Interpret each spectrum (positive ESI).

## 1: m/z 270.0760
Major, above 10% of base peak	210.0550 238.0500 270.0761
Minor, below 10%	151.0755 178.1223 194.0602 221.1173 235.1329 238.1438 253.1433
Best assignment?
Likely formula C15H11NO4 ([M+H]+, ion C15H12NO4+). Estimated probability 0.93. Observed at 433 s.
Peak assignments: m/z 194.0602 C13H8NO+; m/z 210.0550 C13H8NO2+; m/z 238.0500 C14H8NO3+; m/z 270.0761 C15H12NO4+ (precursor)
Possible structures for C15H11NO4 [M+H]+ (probability): COC(=O)c1cccc2oc(-c3ccccc3O)nc12: 21%; Mycemycin A, COC(=O)c1cccc2c1NC(=O)c1ccccc1O2: 3%; something else: 76%

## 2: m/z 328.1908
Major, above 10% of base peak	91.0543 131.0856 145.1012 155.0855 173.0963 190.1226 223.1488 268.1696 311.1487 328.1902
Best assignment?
Best ion formula, uncertain: C20H26NO3+. Estimated probability 0.52. Observed at 437 s.
Peak assignments: m/z 91.0543 C7H7+; m/z 131.0856 C10H11+; m/z 145.1012 C11H13+; m/z 155.0855 C12H11+; m/z 173.0963 C12H13O+; m/z 190.1226 C12H16NO+; m/z 223.1488 C17H19+; m/z 268.1696 C18H22NO+; m/z 328.1902 C20H26NO3+ (precursor)

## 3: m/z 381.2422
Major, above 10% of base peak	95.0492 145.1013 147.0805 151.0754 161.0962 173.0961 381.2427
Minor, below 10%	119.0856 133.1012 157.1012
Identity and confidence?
Composition C25H33O3+; not identified further. Estimated probability 0.96. Observed at 452 s.
Peak assignments: m/z 95.0492 C6H7O+; m/z 119.0856 C9H11+; m/z 133.1012 C10H13+; m/z 145.1013 C11H13+; m/z 147.0805 C10H11O+; m/z 151.0754 C9H11O2+; m/z 157.1012 C12H13+; m/z 161.0962 C11H13O+; m/z 173.0961 C12H13O+; m/z 381.2427 C25H33O3+ (precursor)

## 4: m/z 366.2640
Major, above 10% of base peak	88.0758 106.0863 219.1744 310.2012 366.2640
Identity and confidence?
Composition C21H36NO4+; not identified further. Estimated probability 1.00. Observed at 453 s.
Peak assignments: m/z 88.0758 C4H10NO+; m/z 106.0863 C4H12NO2+; m/z 219.1744 C15H23O+; m/z 310.2012 C17H28NO4+; m/z 366.2640 C21H36NO4+ (precursor)

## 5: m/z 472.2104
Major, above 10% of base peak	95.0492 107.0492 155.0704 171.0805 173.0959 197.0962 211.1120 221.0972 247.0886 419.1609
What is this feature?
Composition C23H35ClNO7+; not identified further. Estimated probability 0.91. Observed at 453 s.
Peak assignments: m/z 95.0492 C6H7O+; m/z 107.0492 C7H7O+; m/z 155.0704 C8H11O3+; m/z 171.0805 C12H11O+; m/z 173.0959 C12H13O+; m/z 197.0962 C14H13O+; m/z 211.1120 C15H15O+; m/z 221.0972 C13H16ClN+•; m/z 247.0886 C15H16ClO+; m/z 419.1609 C23H28ClO5+

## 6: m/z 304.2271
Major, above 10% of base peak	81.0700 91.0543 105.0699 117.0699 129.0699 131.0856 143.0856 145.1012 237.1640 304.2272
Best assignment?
Composition C19H30NO2+; not identified further. Estimated probability 1.00. Observed at 454 s.
Peak assignments: m/z 81.0700 C6H9+; m/z 91.0543 C7H7+; m/z 105.0699 C8H9+; m/z 117.0699 C9H9+; m/z 129.0699 C10H9+; m/z 131.0856 C10H11+; m/z 143.0856 C11H11+; m/z 145.1012 C11H13+; m/z 237.1640 C18H21+; m/z 304.2272 C19H30NO2+ (precursor)

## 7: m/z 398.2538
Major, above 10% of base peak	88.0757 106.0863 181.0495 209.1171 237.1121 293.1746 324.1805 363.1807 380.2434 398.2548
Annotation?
Best ion formula, uncertain: C21H36NO6+. Estimated probability 0.80. Observed at 459 s.
Peak assignments: m/z 88.0757 C4H10NO+; m/z 106.0863 C4H12NO2+; m/z 181.0495 C9H9O4+; m/z 209.1171 C12H17O3+; m/z 237.1121 C13H17O4+; m/z 293.1746 C17H25O4+; m/z 324.1805 C17H26NO5+; m/z 380.2434 C21H34NO5+; m/z 398.2548 C21H36NO6+ (precursor)

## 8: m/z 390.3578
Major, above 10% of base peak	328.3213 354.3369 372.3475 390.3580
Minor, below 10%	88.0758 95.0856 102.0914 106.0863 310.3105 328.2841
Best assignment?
Best ion formula, uncertain: C22H48NO4+. Estimated probability 0.81. Observed at 460 s.
Peak assignments: m/z 88.0758 C4H10NO+; m/z 95.0856 C7H11+; m/z 102.0914 C5H12NO+; m/z 106.0863 C4H12NO2+; m/z 310.3105 C20H40NO+; m/z 328.2841 C19H38NO3+; m/z 328.3213 C20H42NO2+; m/z 354.3369 C22H44NO2+; m/z 372.3475 C22H46NO3+; m/z 390.3580 C22H48NO4+ (precursor)

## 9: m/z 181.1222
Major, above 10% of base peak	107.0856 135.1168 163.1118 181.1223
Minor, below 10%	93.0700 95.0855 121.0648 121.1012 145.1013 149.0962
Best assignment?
Composition C11H17O2+; not identified further. Estimated probability 1.00. Observed at 469 s.
Peak assignments: m/z 93.0700 C7H9+; m/z 95.0855 C7H11+; m/z 107.0856 C8H11+; m/z 121.0648 C8H9O+; m/z 121.1012 C9H13+; m/z 135.1168 C10H15+; m/z 145.1013 C11H13+; m/z 149.0962 C10H13O+; m/z 163.1118 C11H15O+; m/z 181.1223 C11H17O2+ (precursor)

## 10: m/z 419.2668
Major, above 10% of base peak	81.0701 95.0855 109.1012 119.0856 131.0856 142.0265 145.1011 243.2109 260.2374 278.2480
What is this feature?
Likely formula C20H39N2O5P ([M+H]+, ion C20H40N2O5P+). Estimated probability 0.91. Observed at 474 s.
Peak assignments: m/z 81.0701 C6H9+; m/z 95.0855 C7H11+; m/z 109.1012 C8H13+; m/z 119.0856 C9H11+; m/z 131.0856 C10H11+; m/z 142.0265 C2H9NO4P+; m/z 145.1011 C11H13+; m/z 243.2109 C18H27+; m/z 260.2374 C18H30N+; m/z 278.2480 C18H32NO+
Possible structures for C20H39N2O5P [M+H]+ (probability): CCCCCCCC=CC=CCCC=CC(O)C(N)COP(=O)(O)OCCN (in silico): 18%; something else: 82%

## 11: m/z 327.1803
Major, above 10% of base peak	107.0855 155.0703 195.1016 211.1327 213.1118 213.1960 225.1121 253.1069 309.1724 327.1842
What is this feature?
Likely formula C17H26O6 ([M+H]+, ion C17H27O6+). Estimated probability 0.95. Observed at 475 s.
Peak assignments: m/z 107.0855 C8H11+; m/z 155.0703 C8H11O3+; m/z 195.1016 C11H15O3+; m/z 211.1327 C12H19O3+; m/z 213.1118 C11H17O4+; m/z 225.1121 C12H17O4+; m/z 253.1069 C13H17O5+; m/z 327.1842 C17H27O6+ (precursor)

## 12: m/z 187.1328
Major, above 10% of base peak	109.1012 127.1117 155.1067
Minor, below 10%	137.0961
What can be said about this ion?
Composition C10H19O3+; not identified further. Estimated probability 0.99. Observed at 477 s.
Peak assignments: m/z 109.1012 C8H13+; m/z 127.1117 C8H15O+; m/z 137.0961 C9H13O+; m/z 155.1067 C9H15O2+

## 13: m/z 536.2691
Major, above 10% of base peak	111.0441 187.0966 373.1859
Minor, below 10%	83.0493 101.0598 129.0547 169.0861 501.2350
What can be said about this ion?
Likely formula C24H38O12 ([M+NH4]+, ion C24H42NO12+). Estimated probability 0.98. Observed at 485 s.
Peak assignments: m/z 101.0598 C5H9O2+; m/z 111.0441 C6H7O2+; m/z 129.0547 C6H9O3+; m/z 169.0861 C9H13O3+; m/z 187.0966 C9H15O4+; m/z 373.1859 C18H29O8+

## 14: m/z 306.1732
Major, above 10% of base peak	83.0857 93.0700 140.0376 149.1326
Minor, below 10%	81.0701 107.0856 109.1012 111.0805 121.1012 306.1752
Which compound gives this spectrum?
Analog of FA 11:1 amide of taurine; mass difference +14.0157, +CH2. That gives C14H27NO4S ([M+H]+). Probably one more CH2 (methylated form or homolog); the site is not known. Treat the relationship as a lead only. Observed at 485 s.
Peak assignments: m/z 81.0701 C6H9+; m/z 83.0857 C6H11+; m/z 93.0700 C7H9+; m/z 107.0856 C8H11+; m/z 109.1012 C8H13+; m/z 111.0805 C7H11O+; m/z 121.1012 C9H13+; m/z 140.0376 C3H10NO3S+; m/z 149.1326 C11H17+; m/z 306.1752 C14H28NO4S+ (precursor)

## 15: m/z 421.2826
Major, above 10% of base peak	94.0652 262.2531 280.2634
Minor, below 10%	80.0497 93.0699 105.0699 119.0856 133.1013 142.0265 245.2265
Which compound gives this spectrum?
Likely formula C20H41N2O5P ([M+H]+, ion C20H42N2O5P+). Estimated probability 0.97. Observed at 491 s.
Peak assignments: m/z 80.0497 C5H6N+; m/z 93.0699 C7H9+; m/z 94.0652 C6H8N+; m/z 105.0699 C8H9+; m/z 119.0856 C9H11+; m/z 133.1013 C10H13+; m/z 142.0265 C2H9NO4P+; m/z 245.2265 C18H29+; m/z 262.2531 C18H32N+; m/z 280.2634 C18H34NO+
Possible structures for C20H41N2O5P [M+H]+ (probability): CCCCCCCCCC=CCCC=CC(O)C(N)COP(=O)(O)OCCN (in silico): 16%; something else: 84%

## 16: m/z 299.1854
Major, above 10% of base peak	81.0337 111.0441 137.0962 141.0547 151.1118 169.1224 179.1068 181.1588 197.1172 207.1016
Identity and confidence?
Composition C16H27O5+; not identified further. Estimated probability 0.97. Observed at 500 s.
Peak assignments: m/z 81.0337 C5H5O+; m/z 111.0441 C6H7O2+; m/z 137.0962 C9H13O+; m/z 141.0547 C7H9O3+; m/z 151.1118 C10H15O+; m/z 169.1224 C10H17O2+; m/z 179.1068 C11H15O2+; m/z 181.1588 C12H21O+; m/z 197.1172 C11H17O3+

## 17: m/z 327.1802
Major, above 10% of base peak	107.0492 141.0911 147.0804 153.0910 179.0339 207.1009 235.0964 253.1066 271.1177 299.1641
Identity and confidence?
Likely formula C17H26O6 ([M+H]+, ion C17H27O6+). Estimated probability 0.90. Observed at 501 s.
Peak assignments: m/z 107.0492 C7H7O+; m/z 141.0911 C8H13O2+; m/z 147.0804 C10H11O+; m/z 153.0910 C9H13O2+; m/z 179.0339 C9H7O4+; m/z 207.1009 C12H15O3+; m/z 253.1066 C13H17O5+; m/z 271.1177 C13H19O6+

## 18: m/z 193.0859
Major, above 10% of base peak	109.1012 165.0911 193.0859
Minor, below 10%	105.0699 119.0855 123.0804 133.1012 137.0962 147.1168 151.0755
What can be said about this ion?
Composition C11H13O3+; not identified further. Estimated probability 1.00. Observed at 506 s.
Peak assignments: m/z 105.0699 C8H9+; m/z 109.1012 C8H13+; m/z 119.0855 C9H11+; m/z 123.0804 C8H11O+; m/z 137.0962 C9H13O+; m/z 151.0755 C9H11O2+; m/z 165.0911 C10H13O2+; m/z 193.0859 C11H13O3+ (precursor)

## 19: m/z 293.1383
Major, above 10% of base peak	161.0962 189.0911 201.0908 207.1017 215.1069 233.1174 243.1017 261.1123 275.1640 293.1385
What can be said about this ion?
Composition C16H21O5+; not identified further. Estimated probability 1.00. Observed at 507 s.
Peak assignments: m/z 161.0962 C11H13O+; m/z 189.0911 C12H13O2+; m/z 201.0908 C13H13O2+; m/z 207.1017 C12H15O3+; m/z 215.1069 C14H15O2+; m/z 233.1174 C14H17O3+; m/z 243.1017 C15H15O3+; m/z 261.1123 C15H17O4+; m/z 293.1385 C16H21O5+ (precursor)

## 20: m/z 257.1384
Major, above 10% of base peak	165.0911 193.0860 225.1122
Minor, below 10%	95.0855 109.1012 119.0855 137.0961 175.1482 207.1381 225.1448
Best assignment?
Likely formula C13H20O5 ([M+H]+, ion C13H21O5+). Estimated probability 0.93. Observed at 509 s.
Peak assignments: m/z 95.0855 C7H11+; m/z 109.1012 C8H13+; m/z 119.0855 C9H11+; m/z 137.0961 C9H13O+; m/z 165.0911 C10H13O2+; m/z 193.0860 C11H13O3+; m/z 225.1122 C12H17O4+

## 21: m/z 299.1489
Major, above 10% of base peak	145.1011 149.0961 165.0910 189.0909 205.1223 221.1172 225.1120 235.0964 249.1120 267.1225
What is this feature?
Composition C15H23O6+; not identified further. Estimated probability 1.00. Observed at 510 s.
Peak assignments: m/z 145.1011 C11H13+; m/z 149.0961 C10H13O+; m/z 165.0910 C10H13O2+; m/z 189.0909 C12H13O2+; m/z 205.1223 C13H17O2+; m/z 221.1172 C13H17O3+; m/z 225.1120 C12H17O4+; m/z 235.0964 C13H15O4+; m/z 249.1120 C14H17O4+; m/z 267.1225 C14H19O5+

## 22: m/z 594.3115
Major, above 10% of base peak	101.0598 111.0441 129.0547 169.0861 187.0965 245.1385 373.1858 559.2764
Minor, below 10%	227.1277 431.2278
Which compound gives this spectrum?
Likely formula C27H44O13 ([M+NH4]+, ion C27H48NO13+). Estimated probability 0.97. Observed at 510 s.
Peak assignments: m/z 101.0598 C5H9O2+; m/z 111.0441 C6H7O2+; m/z 129.0547 C6H9O3+; m/z 169.0861 C9H13O3+; m/z 187.0965 C9H15O4+; m/z 227.1277 C12H19O4+; m/z 245.1385 C12H21O5+; m/z 373.1858 C18H29O8+; m/z 431.2278 C21H35O9+; m/z 559.2764 C27H43O12+

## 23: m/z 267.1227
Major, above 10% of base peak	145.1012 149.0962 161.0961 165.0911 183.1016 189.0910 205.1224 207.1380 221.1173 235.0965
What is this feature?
Composition C14H19O5+; not identified further. Estimated probability 1.00. Co-elutes with scan 21, which gives this ion as a fragment: possibly formed in the source. Observed at 510 s.
Peak assignments: m/z 145.1012 C11H13+; m/z 149.0962 C10H13O+; m/z 161.0961 C11H13O+; m/z 165.0911 C10H13O2+; m/z 183.1016 C10H15O3+; m/z 189.0910 C12H13O2+; m/z 205.1224 C13H17O2+; m/z 221.1173 C13H17O3+; m/z 235.0965 C13H15O4+

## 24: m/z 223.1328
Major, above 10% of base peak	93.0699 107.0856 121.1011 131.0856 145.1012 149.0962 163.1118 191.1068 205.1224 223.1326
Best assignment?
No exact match. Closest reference: Methyl jasmonate, CCC=CCC1C(=O)CCC1CC(=O)OC ([M+H]+ 225.1485), shifted by -2.0157 (-H2). Ion C13H19O3+, neutral C13H18O3. The formula is firmer than the structure. Observed at 512 s.
Peak assignments: m/z 93.0699 C7H9+; m/z 107.0856 C8H11+; m/z 121.1011 C9H13+; m/z 131.0856 C10H11+; m/z 145.1012 C11H13+; m/z 149.0962 C10H13O+; m/z 163.1118 C11H15O+; m/z 191.1068 C12H15O2+; m/z 205.1224 C13H17O2+; m/z 223.1326 C13H19O3+ (precursor)

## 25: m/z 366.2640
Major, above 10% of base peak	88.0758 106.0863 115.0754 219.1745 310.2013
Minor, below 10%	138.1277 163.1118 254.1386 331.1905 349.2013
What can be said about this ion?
Likely formula C21H35NO4 ([M+H]+, ion C21H36NO4+). Estimated probability 0.95. Observed at 513 s.
Peak assignments: m/z 88.0758 C4H10NO+; m/z 106.0863 C4H12NO2+; m/z 115.0754 C6H11O2+; m/z 138.1277 C9H16N+; m/z 163.1118 C11H15O+; m/z 219.1745 C15H23O+; m/z 254.1386 C13H20NO4+; m/z 310.2013 C17H28NO4+
Possible structures for C21H35NO4 [M+H]+ (probability): CC(C)(C)c1cc(CCC(=O)N(CCO)CCO)cc(C(C)(C)C)c1O: 46%; something else: 54%

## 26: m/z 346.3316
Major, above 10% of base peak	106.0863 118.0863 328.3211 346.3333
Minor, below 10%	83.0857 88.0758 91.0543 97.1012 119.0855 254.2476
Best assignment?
Likely formula C20H43NO3 ([M+H]+, ion C20H44NO3+). Estimated probability 0.86. Observed at 518 s.
Peak assignments: m/z 83.0857 C6H11+; m/z 88.0758 C4H10NO+; m/z 91.0543 C7H7+; m/z 97.1012 C7H13+; m/z 106.0863 C4H12NO2+; m/z 118.0863 C5H12NO2+; m/z 119.0855 C9H11+; m/z 328.3211 C20H42NO2+; m/z 346.3333 C20H44NO3+ (precursor)

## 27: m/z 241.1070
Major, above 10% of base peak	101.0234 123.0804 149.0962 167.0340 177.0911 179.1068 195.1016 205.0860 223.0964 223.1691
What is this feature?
Likely formula C12H16O5 ([M+H]+, ion C12H17O5+). Estimated probability 0.89. Observed at 518 s.
Peak assignments: m/z 101.0234 C4H5O3+; m/z 123.0804 C8H11O+; m/z 149.0962 C10H13O+; m/z 167.0340 C8H7O4+; m/z 177.0911 C11H13O2+; m/z 179.1068 C11H15O2+; m/z 195.1016 C11H15O3+; m/z 205.0860 C12H13O3+; m/z 223.0964 C12H15O4+

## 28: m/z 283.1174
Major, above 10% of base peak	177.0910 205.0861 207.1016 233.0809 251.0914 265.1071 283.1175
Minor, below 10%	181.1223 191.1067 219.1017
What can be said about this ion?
Likely formula C14H18O6 ([M+H]+, ion C14H19O6+). Estimated probability 0.94. Observed at 531 s.
Peak assignments: m/z 177.0910 C11H13O2+; m/z 181.1223 C11H17O2+; m/z 191.1067 C12H15O2+; m/z 205.0861 C12H13O3+; m/z 207.1016 C12H15O3+; m/z 219.1017 C13H15O3+; m/z 233.0809 C13H13O4+; m/z 251.0914 C13H15O5+; m/z 265.1071 C14H17O5+; m/z 283.1175 C14H19O6+ (precursor)

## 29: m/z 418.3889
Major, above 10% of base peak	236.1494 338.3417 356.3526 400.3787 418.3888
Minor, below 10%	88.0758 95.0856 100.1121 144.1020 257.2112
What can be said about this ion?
Best ion formula, uncertain: C24H52NO4+. Estimated probability 0.89. Observed at 533 s.
Peak assignments: m/z 88.0758 C4H10NO+; m/z 95.0856 C7H11+; m/z 100.1121 C6H14N+; m/z 144.1020 C7H14NO2+; m/z 338.3417 C22H44NO+; m/z 356.3526 C22H46NO2+; m/z 400.3787 C24H50NO3+; m/z 418.3888 C24H52NO4+ (precursor)

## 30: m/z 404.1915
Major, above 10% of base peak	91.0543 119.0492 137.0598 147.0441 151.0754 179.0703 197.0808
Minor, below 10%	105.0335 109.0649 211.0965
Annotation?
Likely formula C18H26O9 ([M+NH4]+, ion C18H30NO9+). Estimated probability 0.88. Observed at 533 s.
Peak assignments: m/z 91.0543 C7H7+; m/z 105.0335 C7H5O+; m/z 109.0649 C7H9O+; m/z 119.0492 C8H7O+; m/z 137.0598 C8H9O2+; m/z 147.0441 C9H7O2+; m/z 151.0754 C9H11O2+; m/z 179.0703 C10H11O3+; m/z 197.0808 C10H13O4+; m/z 211.0965 C11H15O4+

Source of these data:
Source given for the study: Ocean Environmental Samples
MS platform: Q Exactive
Method: Q Exactive LC-MS
Project: 220420 PlumesBlooms EnvMetabOrbi
